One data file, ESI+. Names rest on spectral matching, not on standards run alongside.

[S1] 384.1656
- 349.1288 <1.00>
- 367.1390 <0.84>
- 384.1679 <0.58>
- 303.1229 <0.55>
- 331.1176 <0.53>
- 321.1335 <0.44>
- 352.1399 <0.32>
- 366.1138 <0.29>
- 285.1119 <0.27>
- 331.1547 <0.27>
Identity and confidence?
No annotation. Retention time: 4.2 min.

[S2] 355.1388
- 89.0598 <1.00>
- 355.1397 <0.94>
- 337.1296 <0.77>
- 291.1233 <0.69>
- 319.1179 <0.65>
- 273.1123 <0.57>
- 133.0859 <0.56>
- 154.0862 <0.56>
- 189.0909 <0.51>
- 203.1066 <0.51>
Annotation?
Likely formula C17H22O8 ([M+H]+, ion C17H23O8+). Retention time: 4.2 min.
Annotated peaks: m/z 89.0598 C4H9O2+; m/z 133.0859 C6H13O3+; m/z 189.0909 C12H13O2+; m/z 203.1066 C13H15O2+; m/z 273.1123 C16H17O4+ (loss of CH6O4); m/z 291.1233 C16H19O5+ (loss of CH2O2 + H2O); m/z 319.1179 C17H19O6+ (loss of 2 H2O); m/z 355.1397 C17H23O8+ (precursor)

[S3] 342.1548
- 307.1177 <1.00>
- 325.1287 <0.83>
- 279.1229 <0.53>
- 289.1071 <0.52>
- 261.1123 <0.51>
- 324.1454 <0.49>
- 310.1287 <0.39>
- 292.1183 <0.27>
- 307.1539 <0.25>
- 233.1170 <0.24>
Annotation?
Composition C16H24NO7+; not identified further. Retention time: 4.3 min.
Annotated peaks: m/z 233.1170 C14H17O3+; m/z 261.1123 C15H17O4+ (loss of CH7NO3); m/z 279.1229 C15H19O5+ (loss of CH5NO2); m/z 289.1071 C16H17O5+ (loss of 2 H2O + NH3); m/z 292.1183 C15H18NO5+ (loss of CH6O2); m/z 307.1177 C16H19O6+ (loss of H2O + NH3); m/z 310.1287 C15H20NO6+ (loss of CH4O); m/z 324.1454 C16H22NO6+ (loss of H2O); m/z 325.1287 C16H21O7+ (loss of NH3)

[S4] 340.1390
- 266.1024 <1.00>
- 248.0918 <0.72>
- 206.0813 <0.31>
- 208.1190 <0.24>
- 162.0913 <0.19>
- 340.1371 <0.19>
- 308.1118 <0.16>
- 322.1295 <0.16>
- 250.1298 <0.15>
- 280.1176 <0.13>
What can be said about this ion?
Likely formula C16H21NO7 ([M+H]+, ion C16H22NO7+). Retention time: 4.3 min.
Annotated peaks: m/z 162.0913 C10H12NO+; m/z 206.0813 C11H12NO3+; m/z 208.1190 C8H18NO5+; m/z 248.0918 C13H14NO4+ (loss of C3H8O3); m/z 266.1024 C13H16NO5+ (loss of C3H6O2); m/z 280.1176 C14H18NO5+ (loss of C2H4O2); m/z 322.1295 C16H20NO6+ (loss of H2O); m/z 340.1371 C16H22NO7+ (precursor)

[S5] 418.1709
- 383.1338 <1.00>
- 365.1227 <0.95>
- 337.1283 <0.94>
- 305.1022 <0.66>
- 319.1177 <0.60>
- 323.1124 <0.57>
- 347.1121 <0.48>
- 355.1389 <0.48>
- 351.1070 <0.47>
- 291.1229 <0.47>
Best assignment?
Likely formula C18H24O10 ([M+NH4]+, ion C18H28NO10+). Retention time: 4.3 min.
Annotated peaks: m/z 291.1229 C16H19O5+; m/z 305.1022 C16H17O6+; m/z 319.1177 C17H19O6+ (loss of CH9NO4); m/z 323.1124 C16H19O7+ (loss of C2H9NO3); m/z 337.1283 C17H21O7+ (loss of CH7NO3); m/z 347.1121 C18H19O7+ (loss of H9NO3); m/z 351.1070 C17H19O8+ (loss of CH9NO2); m/z 355.1389 C17H23O8+ (loss of CH5NO2); m/z 365.1227 C18H21O8+ (loss of 2 H2O + NH3); m/z 383.1338 C18H23O9+ (loss of H2O + NH3)

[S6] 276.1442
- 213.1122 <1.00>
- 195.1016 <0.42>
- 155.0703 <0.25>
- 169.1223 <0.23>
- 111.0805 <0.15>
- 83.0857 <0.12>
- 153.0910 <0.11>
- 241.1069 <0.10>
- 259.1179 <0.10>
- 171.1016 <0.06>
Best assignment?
Composition C12H22NO6+; not identified further. Retention time: 4.3 min.
Annotated peaks: m/z 83.0857 C6H11+; m/z 111.0805 C7H11O+; m/z 153.0910 C9H13O2+; m/z 155.0703 C8H11O3+; m/z 169.1223 C10H17O2+; m/z 171.1016 C9H15O3+; m/z 195.1016 C11H15O3+ (loss of CH7NO3); m/z 213.1122 C11H17O4+ (loss of CH5NO2); m/z 241.1069 C12H17O5+ (loss of H2O + NH3); m/z 259.1179 C12H19O6+ (loss of NH3)

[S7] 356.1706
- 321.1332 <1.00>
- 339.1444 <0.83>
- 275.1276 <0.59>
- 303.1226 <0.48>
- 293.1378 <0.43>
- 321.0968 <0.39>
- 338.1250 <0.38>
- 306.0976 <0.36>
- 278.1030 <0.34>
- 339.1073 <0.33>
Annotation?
Composition C17H26NO7+; not identified further. Retention time: 4.4 min.
Annotated peaks: m/z 275.1276 C16H19O4+ (loss of CH7NO3); m/z 278.1030 C14H16NO5+ (loss of C3H10O2); m/z 293.1378 C16H21O5+ (loss of CH5NO2); m/z 303.1226 C17H19O5+ (loss of 2 H2O + NH3); m/z 321.1332 C17H21O6+ (loss of H2O + NH3); m/z 339.1444 C17H23O7+ (loss of NH3)

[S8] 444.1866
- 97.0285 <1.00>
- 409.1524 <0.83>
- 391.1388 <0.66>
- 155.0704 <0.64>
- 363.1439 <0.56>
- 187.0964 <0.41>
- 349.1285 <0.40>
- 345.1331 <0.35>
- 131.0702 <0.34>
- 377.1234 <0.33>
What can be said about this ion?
Likely formula C20H26O10 ([M+NH4]+, ion C20H30NO10+). Retention time: 4.5 min.
Annotated peaks: m/z 97.0285 C5H5O2+; m/z 131.0702 C6H11O3+; m/z 155.0704 C8H11O3+; m/z 187.0964 C9H15O4+; m/z 345.1331 C19H21O6+ (loss of CH9NO4); m/z 349.1285 C18H21O7+ (loss of C2H9NO3); m/z 363.1439 C19H23O7+ (loss of CH7NO3); m/z 377.1234 C19H21O8+ (loss of CH9NO2); m/z 391.1388 C20H23O8+ (loss of 2 H2O + NH3)

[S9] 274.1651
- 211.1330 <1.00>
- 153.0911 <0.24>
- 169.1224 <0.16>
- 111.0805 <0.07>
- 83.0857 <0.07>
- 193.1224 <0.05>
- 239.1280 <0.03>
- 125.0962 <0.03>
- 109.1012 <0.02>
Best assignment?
Likely formula C13H20O5 ([M+NH4]+, ion C13H24NO5+). Retention time: 4.5 min.
Annotated peaks: m/z 83.0857 C6H11+; m/z 111.0805 C7H11O+; m/z 153.0911 C9H13O2+; m/z 169.1224 C10H17O2+; m/z 193.1224 C12H17O2+ (loss of CH7NO3); m/z 211.1330 C12H19O3+ (loss of CH5NO2)

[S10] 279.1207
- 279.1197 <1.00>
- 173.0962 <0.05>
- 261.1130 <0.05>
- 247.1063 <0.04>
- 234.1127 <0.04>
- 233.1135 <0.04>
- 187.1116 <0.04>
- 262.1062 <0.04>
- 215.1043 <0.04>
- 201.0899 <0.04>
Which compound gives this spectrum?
Composition C13H20NaO5+; not identified further. Another ion of the same compound would help confirm this. Retention time: 4.6 min.
Annotated peaks: m/z 173.0962 C12H13O+; m/z 187.1116 C13H15O+ (loss of H5NaO4); m/z 215.1043 C12H16NaO2+ (loss of CH2O2 + H2O); m/z 279.1197 C13H20NaO5+ (precursor)

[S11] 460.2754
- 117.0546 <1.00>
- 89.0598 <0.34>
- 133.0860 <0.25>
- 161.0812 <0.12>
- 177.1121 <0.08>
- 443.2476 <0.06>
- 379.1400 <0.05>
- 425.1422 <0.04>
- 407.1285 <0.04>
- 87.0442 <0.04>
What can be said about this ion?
Likely formula C19H38O11 ([M+NH4]+, ion C19H42NO11+). Retention time: 4.6 min.
Annotated peaks: m/z 89.0598 C4H9O2+; m/z 117.0546 C5H9O3+; m/z 133.0860 C6H13O3+; m/z 161.0812 C7H13O4+; m/z 177.1121 C8H17O4+
Chance of each structure for C19H38O11 [M+NH4]+: COC(=O)COCCOCCOCCOCCOCCOCCOCCOCCO 23%; O=C(O)CCOCCOCCOCCOCCOCCOCCOCCOCCO 7%; something else 70%

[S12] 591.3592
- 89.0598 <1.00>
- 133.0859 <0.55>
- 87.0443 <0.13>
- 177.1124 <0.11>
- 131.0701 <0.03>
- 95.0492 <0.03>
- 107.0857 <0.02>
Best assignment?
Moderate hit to HO-PEG13-OH, OCCOCCOCCOCCOCCOCCOCCOCCOCCOCCOCCOCCOCCO; C26H54O14 as [M+H]+. The formula is firmer than the structure. Retention time: 4.6 min.
Annotated peaks: m/z 87.0443 C4H7O2+; m/z 89.0598 C4H9O2+; m/z 131.0701 C6H11O3+; m/z 133.0859 C6H13O3+; m/z 177.1124 C8H17O4+

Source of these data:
Source given for the study: environmental samples
Acquired on: Q Exactive
Preparation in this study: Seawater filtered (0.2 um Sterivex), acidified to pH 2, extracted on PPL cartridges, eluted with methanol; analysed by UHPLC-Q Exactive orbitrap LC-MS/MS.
Sample: extract: PPL solid-phase extraction, methanol eluate; material: seawater dissolved organic matter extract
Data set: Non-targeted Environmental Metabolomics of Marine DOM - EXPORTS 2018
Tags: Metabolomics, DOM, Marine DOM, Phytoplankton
